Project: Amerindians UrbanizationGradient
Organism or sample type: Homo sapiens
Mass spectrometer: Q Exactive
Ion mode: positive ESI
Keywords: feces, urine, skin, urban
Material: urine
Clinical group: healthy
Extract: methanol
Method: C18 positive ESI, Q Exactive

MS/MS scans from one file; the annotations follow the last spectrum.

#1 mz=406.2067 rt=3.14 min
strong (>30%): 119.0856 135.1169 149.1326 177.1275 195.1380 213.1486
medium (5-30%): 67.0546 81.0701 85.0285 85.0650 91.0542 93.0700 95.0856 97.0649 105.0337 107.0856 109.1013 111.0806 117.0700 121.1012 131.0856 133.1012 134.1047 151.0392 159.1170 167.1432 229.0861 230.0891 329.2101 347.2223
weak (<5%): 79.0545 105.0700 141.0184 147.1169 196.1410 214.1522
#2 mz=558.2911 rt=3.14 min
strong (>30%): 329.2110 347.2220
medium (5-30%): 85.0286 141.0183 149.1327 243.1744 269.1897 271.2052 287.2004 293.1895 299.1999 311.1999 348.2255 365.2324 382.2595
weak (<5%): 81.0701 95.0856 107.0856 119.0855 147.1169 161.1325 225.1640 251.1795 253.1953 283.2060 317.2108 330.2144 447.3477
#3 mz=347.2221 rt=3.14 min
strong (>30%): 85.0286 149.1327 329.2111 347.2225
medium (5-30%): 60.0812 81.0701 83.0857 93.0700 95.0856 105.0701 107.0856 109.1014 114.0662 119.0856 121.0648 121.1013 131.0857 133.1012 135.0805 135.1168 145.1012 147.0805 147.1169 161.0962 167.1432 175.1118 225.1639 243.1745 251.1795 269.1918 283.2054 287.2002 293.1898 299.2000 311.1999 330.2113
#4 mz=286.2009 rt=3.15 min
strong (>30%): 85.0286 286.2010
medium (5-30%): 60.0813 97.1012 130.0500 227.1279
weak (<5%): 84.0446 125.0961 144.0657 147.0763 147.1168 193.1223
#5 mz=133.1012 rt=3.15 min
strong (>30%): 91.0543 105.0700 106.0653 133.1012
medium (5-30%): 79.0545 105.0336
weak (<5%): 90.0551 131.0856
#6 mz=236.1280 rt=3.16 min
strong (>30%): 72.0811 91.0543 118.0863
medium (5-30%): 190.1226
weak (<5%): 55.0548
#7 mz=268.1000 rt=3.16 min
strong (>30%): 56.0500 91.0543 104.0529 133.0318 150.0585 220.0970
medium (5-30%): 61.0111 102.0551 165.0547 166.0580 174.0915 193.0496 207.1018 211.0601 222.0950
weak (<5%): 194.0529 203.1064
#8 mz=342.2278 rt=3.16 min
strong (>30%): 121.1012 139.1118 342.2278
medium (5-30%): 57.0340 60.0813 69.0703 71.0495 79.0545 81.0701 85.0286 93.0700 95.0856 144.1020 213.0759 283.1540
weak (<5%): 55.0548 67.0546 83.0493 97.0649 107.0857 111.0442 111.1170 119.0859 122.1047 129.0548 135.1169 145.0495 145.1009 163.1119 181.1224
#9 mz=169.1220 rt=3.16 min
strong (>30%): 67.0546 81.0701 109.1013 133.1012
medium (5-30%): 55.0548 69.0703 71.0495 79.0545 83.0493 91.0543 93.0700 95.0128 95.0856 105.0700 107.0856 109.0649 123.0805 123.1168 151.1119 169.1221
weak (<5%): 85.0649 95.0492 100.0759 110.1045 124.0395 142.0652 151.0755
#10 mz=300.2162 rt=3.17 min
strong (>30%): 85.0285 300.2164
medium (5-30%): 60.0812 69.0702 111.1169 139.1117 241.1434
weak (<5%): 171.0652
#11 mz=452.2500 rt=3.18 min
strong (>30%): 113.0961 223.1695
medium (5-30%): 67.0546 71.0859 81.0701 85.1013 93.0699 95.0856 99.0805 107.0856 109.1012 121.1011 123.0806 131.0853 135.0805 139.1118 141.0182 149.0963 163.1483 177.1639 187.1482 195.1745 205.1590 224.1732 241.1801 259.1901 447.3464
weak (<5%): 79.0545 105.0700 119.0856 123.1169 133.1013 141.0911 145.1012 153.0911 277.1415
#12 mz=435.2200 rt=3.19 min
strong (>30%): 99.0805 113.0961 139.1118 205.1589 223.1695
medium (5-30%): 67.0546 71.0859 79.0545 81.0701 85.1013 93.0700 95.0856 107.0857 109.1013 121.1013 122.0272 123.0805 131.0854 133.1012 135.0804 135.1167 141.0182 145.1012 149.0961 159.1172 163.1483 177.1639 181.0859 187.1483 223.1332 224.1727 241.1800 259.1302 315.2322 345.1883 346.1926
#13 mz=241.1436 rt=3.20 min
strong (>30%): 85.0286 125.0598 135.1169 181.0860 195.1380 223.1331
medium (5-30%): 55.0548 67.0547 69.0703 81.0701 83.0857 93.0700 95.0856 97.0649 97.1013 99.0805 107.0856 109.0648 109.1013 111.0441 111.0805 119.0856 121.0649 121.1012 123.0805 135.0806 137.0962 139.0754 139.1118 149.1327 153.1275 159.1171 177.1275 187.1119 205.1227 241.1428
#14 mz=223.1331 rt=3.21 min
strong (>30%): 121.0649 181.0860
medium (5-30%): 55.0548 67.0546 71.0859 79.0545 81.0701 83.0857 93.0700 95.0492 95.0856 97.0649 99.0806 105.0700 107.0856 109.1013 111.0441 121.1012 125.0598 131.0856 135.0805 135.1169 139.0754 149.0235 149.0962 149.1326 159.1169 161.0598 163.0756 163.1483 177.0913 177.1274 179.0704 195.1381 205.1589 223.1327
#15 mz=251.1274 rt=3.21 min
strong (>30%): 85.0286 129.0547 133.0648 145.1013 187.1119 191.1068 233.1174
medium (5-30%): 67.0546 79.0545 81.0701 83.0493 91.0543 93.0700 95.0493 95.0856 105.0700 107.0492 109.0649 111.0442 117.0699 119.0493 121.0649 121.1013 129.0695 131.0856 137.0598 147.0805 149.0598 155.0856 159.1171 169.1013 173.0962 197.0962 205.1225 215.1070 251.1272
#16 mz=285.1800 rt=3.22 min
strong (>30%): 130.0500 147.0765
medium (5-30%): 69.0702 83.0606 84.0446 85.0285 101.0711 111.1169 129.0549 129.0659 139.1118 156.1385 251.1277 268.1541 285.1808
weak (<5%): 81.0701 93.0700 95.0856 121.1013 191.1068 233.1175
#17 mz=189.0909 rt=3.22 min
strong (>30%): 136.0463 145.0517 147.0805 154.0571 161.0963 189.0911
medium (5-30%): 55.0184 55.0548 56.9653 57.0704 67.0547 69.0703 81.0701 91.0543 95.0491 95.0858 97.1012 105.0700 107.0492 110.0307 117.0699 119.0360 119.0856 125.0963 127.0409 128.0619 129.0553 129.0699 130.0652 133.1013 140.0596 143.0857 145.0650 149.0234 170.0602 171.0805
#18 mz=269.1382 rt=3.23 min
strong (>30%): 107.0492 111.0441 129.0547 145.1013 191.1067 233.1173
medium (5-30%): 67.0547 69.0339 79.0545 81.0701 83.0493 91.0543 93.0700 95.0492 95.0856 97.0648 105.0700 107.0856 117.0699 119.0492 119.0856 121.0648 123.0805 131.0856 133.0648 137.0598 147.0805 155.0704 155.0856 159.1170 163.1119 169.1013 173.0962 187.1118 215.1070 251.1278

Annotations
1 (406.2067): Likely formula C18H28O9 ([M+NH4]+, ion C18H32NO9+).
Peaks:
  m/z 67.0546 C5H7+
  m/z 79.0545 C6H7+
  m/z 81.0701 C6H9+
  m/z 85.0285 C4H5O2+
  m/z 85.0650 C5H9O+
  m/z 91.0542 C7H7+
  m/z 93.0700 C7H9+
  m/z 95.0856 C7H11+
  m/z 97.0649 C6H9O+
  m/z 105.0337 C7H5O+
  m/z 105.0700 C8H9+
  m/z 107.0856 C8H11+
  m/z 109.1013 C8H13+
  m/z 111.0806 C7H11O+
  m/z 117.0700 C9H9+
  m/z 119.0856 C9H11+
  m/z 121.1012 C9H13+
  m/z 131.0856 C10H11+
  m/z 133.1012 C10H13+
  m/z 135.1169 C10H15+
  m/z 141.0184 C6H5O4+
  m/z 147.1169 C11H15+
  m/z 149.1326 C11H17+
  m/z 151.0392 C8H7O3+
  m/z 159.1170 C12H15+
  m/z 167.1432 C11H19O+
  m/z 177.1275 C12H17O+
  m/z 195.1380 C12H19O2+
  m/z 213.1486 C12H21O3+
2 (558.2911): Likely formula C27H40O11 ([M+NH4]+, ion C27H44NO11+). Likely class: Steroids and steroid derivatives.
Peaks:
  m/z 85.0286 C4H5O2+
  m/z 107.0856 C8H11+
  m/z 141.0183 C6H5O4+
  m/z 147.1169 C11H15+
  m/z 149.1327 C11H17+
  m/z 225.1640 C17H21+
  m/z 243.1744 C17H23O+
  m/z 269.1897 C19H25O+
  m/z 271.2052 C19H27O+
  m/z 287.2004 C19H27O2+
  m/z 293.1895 C21H25O+
  m/z 299.1999 C20H27O2+
  m/z 317.2108 C20H29O3+
  m/z 329.2110 C21H29O3+
  m/z 347.2220 C21H31O4+
  m/z 365.2324 C21H33O5+
  m/z 382.2595 C21H36NO5+
Chance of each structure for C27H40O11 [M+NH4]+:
  CC12CCC(OC3OC(C(=O)O)C(O)C(O)C3O)CC1CCC1C2C(=O)CC2(C)C1CCC2(O)C(=O)CO 30%
  CC12CCC(O)CC1CCC1C2C(=O)CC2(C)C1CCC2(O)C(=O)COC1OC(C(=O)O)C(O)C(O)C1O 19%
  not listed 51%
3 (347.2221): Composition C21H31O4+; not identified further. Likely class: Steroids and steroid derivatives.
Peaks:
  m/z 81.0701 C6H9+
  m/z 83.0857 C6H11+
  m/z 85.0286 C4H5O2+
  m/z 93.0700 C7H9+
  m/z 95.0856 C7H11+
  m/z 105.0701 C8H9+
  m/z 107.0856 C8H11+
  m/z 109.1014 C8H13+
  m/z 119.0856 C9H11+
  m/z 121.0648 C8H9O+
  m/z 121.1013 C9H13+
  m/z 131.0857 C10H11+
  m/z 133.1012 C10H13+
  m/z 135.0805 C9H11O+
  m/z 135.1168 C10H15+
  m/z 145.1012 C11H13+
  m/z 147.0805 C10H11O+
  m/z 147.1169 C11H15+
  m/z 149.1327 C11H17+
  m/z 161.0962 C11H13O+
  m/z 167.1432 C11H19O+
  m/z 175.1118 C12H15O+
  m/z 225.1639 C17H21+
  m/z 243.1745 C17H23O+
  m/z 251.1795 C19H23+ loss of C2H8O4
  m/z 283.2054 C20H27O+ loss of CH2O2 + H2O
  m/z 287.2002 C19H27O2+ loss of C2H4O2
  m/z 293.1898 C21H25O+ loss of 3 H2O
  m/z 299.2000 C20H27O2+ loss of CH4O2
  m/z 311.1999 C21H27O2+ loss of 2 H2O
  m/z 329.2111 C21H29O3+ loss of H2O
  m/z 347.2225 C21H31O4+ (precursor)
4 (286.2009): Lipid: CAR 8:1 (C15H27NO4, [M+H]+).
Peaks:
  m/z 60.0813 C3H10N+
  m/z 85.0286 C4H5O2+
  m/z 97.1012 C7H13+
  m/z 130.0500 C5H8NO3+
  m/z 227.1279 C12H19O4+ loss of C3H9N
  m/z 286.2010 C15H28NO4+ (precursor)
5 (133.1012): Composition C10H13+; not identified further.
Peaks:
  m/z 79.0545 C6H7+ loss of C4H6
  m/z 91.0543 C7H7+ loss of C3H6
  m/z 105.0700 C8H9+ loss of C2H4
  m/z 133.1012 C10H13+ (precursor)
6 (236.1280): [M+H]+ of C13H17NO3; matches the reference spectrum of CC(C)C(NC(=O)Cc1ccccc1)C(=O)O.
Peaks:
  m/z 55.0548 C4H7+
  m/z 72.0811 C4H10N+ valine immonium
  m/z 91.0543 C7H7+ benzyl/tropylium
  m/z 118.0863 C5H12NO2+ (piece *NC(C(=O)O)C(C)C)
  m/z 190.1226 C12H16NO+ loss of CH2O2
7 (268.1000): C13H17NO3S, [M+H]+, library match (level 2). SMILES CSCCC(NC(=O)Cc1ccccc1)C(=O)O.
Peaks:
  m/z 56.0500 C3H6N+
  m/z 61.0111 C2H5S+
  m/z 91.0543 C7H7+ benzyl/tropylium
  m/z 102.0551 C4H8NO2+
  m/z 104.0529 C4H10NS+
  m/z 133.0318 C5H9O2S+ (piece *C(CCSC)C(=O)O)
  m/z 150.0585 C5H12NO2S+ (piece *NC(CCSC)C(=O)O)
  m/z 174.0915 C11H12NO+ loss of C2H6O2S
  m/z 220.0970 C12H14NO3+ loss of CH4S
  m/z 222.0950 C12H16NOS+ loss of CH2O2
8 (342.2278): [M+H]+ of CAR 11:2;O, C18H31NO5 (rule-based lipid annotation).
Peaks:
  m/z 57.0340 C3H5O+
  m/z 60.0813 C3H10N+
  m/z 67.0546 C5H7+
  m/z 69.0703 C5H9+
  m/z 71.0495 C4H7O+
  m/z 79.0545 C6H7+
  m/z 81.0701 C6H9+
  m/z 83.0493 C5H7O+
  m/z 85.0286 C4H5O2+
  m/z 93.0700 C7H9+
  m/z 95.0856 C7H11+
  m/z 97.0649 C6H9O+
  m/z 119.0859 C9H11+
  m/z 121.1012 C9H13+
  m/z 129.0548 C6H9O3+
  m/z 135.1169 C10H15+
  m/z 139.1118 C9H15O+
  m/z 144.1020 C7H14NO2+
  m/z 145.0495 C6H9O4+
  m/z 145.1009 C11H13+
  m/z 163.1119 C11H15O+
  m/z 181.1224 C11H17O2+
  m/z 213.0759 C10H13O5+
  m/z 283.1540 C15H23O5+ loss of C3H9N
  m/z 342.2278 C18H32NO5+ (precursor)
9 (169.1220): Composition C10H17O2+; not identified further.
Peaks:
  m/z 55.0548 C4H7+
  m/z 67.0546 C5H7+
  m/z 69.0703 C5H9+
  m/z 71.0495 C4H7O+ loss of C6H10O
  m/z 79.0545 C6H7+ loss of C4H10O2
  m/z 81.0701 C6H9+ loss of C4H8O2
  m/z 83.0493 C5H7O+ loss of C5H10O
  m/z 85.0649 C5H9O+ loss of C5H8O
  m/z 91.0543 C7H7+ loss of C3H10O2
  m/z 93.0700 C7H9+ loss of C3H8O2
  m/z 95.0856 C7H11+ loss of C3H6O2
  m/z 105.0700 C8H9+ loss of C2H8O2
  m/z 107.0856 C8H11+ loss of C2H6O2
  m/z 109.0649 C7H9O+ loss of C3H8O
  m/z 109.1013 C8H13+ loss of C2H4O2
  m/z 123.0805 C8H11O+ loss of C2H6O
  m/z 123.1168 C9H15+ loss of CH2O2
  m/z 133.1012 C10H13+ loss of 2 H2O
  m/z 151.1119 C10H15O+ loss of H2O
  m/z 169.1221 C10H17O2+ (precursor)
10 (300.2162): acylcarnitine; CAR 9:1; C16H29NO4; [M+H]+. Double-bond position and branching are not determined.
Peaks:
  m/z 60.0812 C3H10N+
  m/z 69.0702 C5H9+
  m/z 85.0285 C4H5O2+
  m/z 111.1169 C8H15+
  m/z 139.1117 C9H15O+
  m/z 241.1434 C13H21O4+ loss of C3H9N
  m/z 300.2164 C16H30NO4+ (precursor)
11 (452.2500): Likely formula C20H34O10 ([M+NH4]+, ion C20H38NO10+).
Peaks:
  m/z 67.0546 C5H7+
  m/z 71.0859 C5H11+
  m/z 79.0545 C6H7+
  m/z 81.0701 C6H9+
  m/z 85.1013 C6H13+
  m/z 93.0699 C7H9+
  m/z 95.0856 C7H11+
  m/z 99.0805 C6H11O+
  m/z 105.0700 C8H9+
  m/z 107.0856 C8H11+
  m/z 109.1012 C8H13+
  m/z 113.0961 C7H13O+
  m/z 121.1011 C9H13+
  m/z 123.0806 C8H11O+
  m/z 123.1169 C9H15+
  m/z 131.0853 C10H11+
  m/z 133.1013 C10H13+
  m/z 135.0805 C9H11O+
  m/z 139.1118 C9H15O+
  m/z 141.0182 C6H5O4+
  m/z 141.0911 C8H13O2+
  m/z 145.1012 C11H13+
  m/z 149.0963 C10H13O+
  m/z 153.0911 C9H13O2+
  m/z 163.1483 C12H19+
  m/z 177.1639 C13H21+
  m/z 187.1482 C14H19+
  m/z 195.1745 C13H23O+
  m/z 205.1590 C14H21O+
  m/z 223.1695 C14H23O2+
  m/z 241.1801 C14H25O3+
  m/z 259.1901 C14H27O4+
12 (435.2200): Likely formula C20H34O10 ([M+H]+, ion C20H35O10+). Likely class: Fatty Acyls.
Peaks:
  m/z 67.0546 C5H7+
  m/z 71.0859 C5H11+
  m/z 79.0545 C6H7+
  m/z 81.0701 C6H9+
  m/z 85.1013 C6H13+
  m/z 93.0700 C7H9+
  m/z 95.0856 C7H11+
  m/z 99.0805 C6H11O+
  m/z 107.0857 C8H11+
  m/z 109.1013 C8H13+
  m/z 113.0961 C7H13O+
  m/z 121.1013 C9H13+
  m/z 123.0805 C8H11O+
  m/z 131.0854 C10H11+
  m/z 133.1012 C10H13+
  m/z 135.0804 C9H11O+
  m/z 135.1167 C10H15+
  m/z 139.1118 C9H15O+
  m/z 141.0182 C6H5O4+
  m/z 145.1012 C11H13+
  m/z 149.0961 C10H13O+
  m/z 159.1172 C12H15+
  m/z 163.1483 C12H19+
  m/z 177.1639 C13H21+
  m/z 181.0859 C10H13O3+
  m/z 187.1483 C14H19+
  m/z 205.1589 C14H21O+
  m/z 223.1332 C13H19O3+
  m/z 223.1695 C14H23O2+
  m/z 241.1800 C14H25O3+
13 (241.1436): Composition C13H21O4+; not identified further. Possibly an in-source product of 10.
Peaks:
  m/z 55.0548 C4H7+
  m/z 67.0547 C5H7+
  m/z 69.0703 C5H9+
  m/z 81.0701 C6H9+
  m/z 83.0857 C6H11+
  m/z 85.0286 C4H5O2+
  m/z 93.0700 C7H9+
  m/z 95.0856 C7H11+
  m/z 97.0649 C6H9O+
  m/z 97.1013 C7H13+
  m/z 99.0805 C6H11O+
  m/z 107.0856 C8H11+
  m/z 109.0648 C7H9O+
  m/z 109.1013 C8H13+
  m/z 111.0441 C6H7O2+
  m/z 111.0805 C7H11O+
  m/z 119.0856 C9H11+
  m/z 121.0649 C8H9O+
  m/z 121.1012 C9H13+
  m/z 123.0805 C8H11O+
  m/z 125.0598 C7H9O2+
  m/z 135.0806 C9H11O+
  m/z 135.1169 C10H15+
  m/z 137.0962 C9H13O+
  m/z 139.0754 C8H11O2+
  m/z 139.1118 C9H15O+
  m/z 149.1327 C11H17+ loss of C2H4O4
  m/z 153.1275 C10H17O+ loss of C3H4O3
  m/z 159.1171 C12H15+ loss of CH6O4
  m/z 177.1275 C12H17O+ loss of CH2O2 + H2O
  m/z 181.0860 C10H13O3+ loss of C3H8O
  m/z 187.1119 C13H15O+ loss of 3 H2O
  m/z 195.1380 C12H19O2+ loss of CH2O2
  m/z 205.1227 C13H17O2+ loss of 2 H2O
  m/z 223.1331 C13H19O3+ loss of H2O
  m/z 241.1428 C13H21O4+ (precursor)
14 (223.1331): Composition C13H19O3+; not identified further.
Peaks:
  m/z 55.0548 C4H7+
  m/z 67.0546 C5H7+
  m/z 71.0859 C5H11+
  m/z 79.0545 C6H7+
  m/z 81.0701 C6H9+
  m/z 83.0857 C6H11+
  m/z 93.0700 C7H9+
  m/z 95.0492 C6H7O+
  m/z 95.0856 C7H11+
  m/z 97.0649 C6H9O+
  m/z 99.0806 C6H11O+
  m/z 105.0700 C8H9+
  m/z 107.0856 C8H11+
  m/z 109.1013 C8H13+
  m/z 111.0441 C6H7O2+
  m/z 121.0649 C8H9O+
  m/z 121.1012 C9H13+
  m/z 125.0598 C7H9O2+ loss of C6H10O
  m/z 131.0856 C10H11+ loss of C3H8O3
  m/z 135.0805 C9H11O+ loss of C4H8O2
  m/z 135.1169 C10H15+ loss of C3H4O3
  m/z 139.0754 C8H11O2+ loss of C5H8O
  m/z 149.0962 C10H13O+ loss of C3H6O2
  m/z 149.1326 C11H17+ loss of C2H2O3
  m/z 159.1169 C12H15+ loss of CH2O2 + H2O
  m/z 161.0598 C10H9O2+ loss of C3H10O
  m/z 163.0756 C10H11O2+ loss of C3H8O
  m/z 177.0913 C11H13O2+ loss of C2H6O
  m/z 177.1274 C12H17O+ loss of CH2O2
  m/z 179.0704 C10H11O3+ loss of C3H8
  m/z 181.0860 C10H13O3+ loss of C3H6
  m/z 195.1381 C12H19O2+ loss of CO
  m/z 223.1327 C13H19O3+ (precursor)
15 (251.1274): Composition C14H19O4+; not identified further. Possibly an in-source product of 18.
Peaks:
  m/z 67.0546 C5H7+
  m/z 79.0545 C6H7+
  m/z 81.0701 C6H9+
  m/z 83.0493 C5H7O+
  m/z 85.0286 C4H5O2+
  m/z 91.0543 C7H7+
  m/z 93.0700 C7H9+
  m/z 95.0493 C6H7O+
  m/z 95.0856 C7H11+
  m/z 105.0700 C8H9+
  m/z 107.0492 C7H7O+
  m/z 109.0649 C7H9O+
  m/z 111.0442 C6H7O2+
  m/z 117.0699 C9H9+
  m/z 119.0493 C8H7O+
  m/z 121.0649 C8H9O+
  m/z 121.1013 C9H13+
  m/z 129.0547 C6H9O3+
  m/z 129.0695 C10H9+
  m/z 131.0856 C10H11+
  m/z 133.0648 C9H9O+
  m/z 137.0598 C8H9O2+
  m/z 145.1013 C11H13+
  m/z 147.0805 C10H11O+
  m/z 149.0598 C9H9O2+
  m/z 155.0856 C12H11+ loss of C2H8O4
  m/z 159.1171 C12H15+ loss of C2H4O4
  m/z 169.1013 C13H13+ loss of CH6O4
  m/z 173.0962 C12H13O+ loss of C2H6O3
  m/z 187.1119 C13H15O+ loss of CH2O2 + H2O
  m/z 191.1068 C12H15O2+ loss of C2H4O2
  m/z 197.0962 C14H13O+ loss of 3 H2O
  m/z 205.1225 C13H17O2+ loss of CH2O2
  m/z 215.1070 C14H15O2+ loss of 2 H2O
  m/z 233.1174 C14H17O3+ loss of H2O
  m/z 251.1272 C14H19O4+ (precursor)
16 (285.1800): Composition C14H25N2O4+; not identified further.
Peaks:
  m/z 69.0702 C5H9+
  m/z 81.0701 C6H9+
  m/z 83.0606 C4H7N2+
  m/z 84.0446 C4H6NO+
  m/z 85.0285 C4H5O2+
  m/z 101.0711 C4H9N2O+
  m/z 111.1169 C8H15+
  m/z 129.0549 C6H9O3+
  m/z 129.0659 C5H9N2O2+
  m/z 130.0500 C5H8NO3+
  m/z 139.1118 C9H15O+
  m/z 147.0765 C5H11N2O3+
  m/z 156.1385 C9H18NO+
  m/z 268.1541 C14H22NO4+ loss of NH3
  m/z 285.1808 C14H25N2O4+ (precursor)
17 (189.0909): Composition C12H13O2+; not identified further.
Peaks:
  m/z 55.0184 C3H3O+
  m/z 55.0548 C4H7+
  m/z 57.0704 C4H9+
  m/z 67.0547 C5H7+
  m/z 69.0703 C5H9+
  m/z 81.0701 C6H9+
  m/z 91.0543 C7H7+ loss of C5H6O2
  m/z 95.0491 C6H7O+ loss of C6H6O
  m/z 105.0700 C8H9+ loss of C4H4O2
  m/z 107.0492 C7H7O+ loss of C5H6O
  m/z 117.0699 C9H9+ loss of C3H4O2
  m/z 119.0856 C9H11+ loss of C3H2O2
  m/z 129.0699 C10H9+ loss of C2H4O2
  m/z 133.1013 C10H13+ loss of C2O2
  m/z 143.0857 C11H11+ loss of CH2O2
  m/z 145.0650 C10H9O+ loss of C2H4O
  m/z 147.0805 C10H11O+ loss of C2H2O
  m/z 161.0963 C11H13O+ loss of CO
  m/z 171.0805 C12H11O+ loss of H2O
  m/z 189.0911 C12H13O2+ (precursor)
18 (269.1382): Likely formula C14H20O5 ([M+H]+, ion C14H21O5+).
Peaks:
  m/z 67.0547 C5H7+
  m/z 69.0339 C4H5O+
  m/z 79.0545 C6H7+
  m/z 81.0701 C6H9+
  m/z 83.0493 C5H7O+
  m/z 91.0543 C7H7+
  m/z 93.0700 C7H9+
  m/z 95.0492 C6H7O+
  m/z 95.0856 C7H11+
  m/z 97.0648 C6H9O+
  m/z 105.0700 C8H9+
  m/z 107.0492 C7H7O+
  m/z 107.0856 C8H11+
  m/z 111.0441 C6H7O2+
  m/z 117.0699 C9H9+
  m/z 119.0492 C8H7O+
  m/z 119.0856 C9H11+
  m/z 121.0648 C8H9O+
  m/z 123.0805 C8H11O+
  m/z 129.0547 C6H9O3+
  m/z 131.0856 C10H11+
  m/z 133.0648 C9H9O+
  m/z 137.0598 C8H9O2+
  m/z 145.1013 C11H13+
  m/z 147.0805 C10H11O+
  m/z 155.0704 C8H11O3+
  m/z 155.0856 C12H11+
  m/z 159.1170 C12H15+
  m/z 163.1119 C11H15O+
  m/z 169.1013 C13H13+
  m/z 173.0962 C12H13O+ loss of C2H8O4
  m/z 187.1118 C13H15O+ loss of CH6O4
  m/z 191.1067 C12H15O2+ loss of C2H6O3
  m/z 215.1070 C14H15O2+ loss of 3 H2O
  m/z 233.1173 C14H17O3+ loss of 2 H2O
  m/z 251.1278 C14H19O4+ loss of H2O
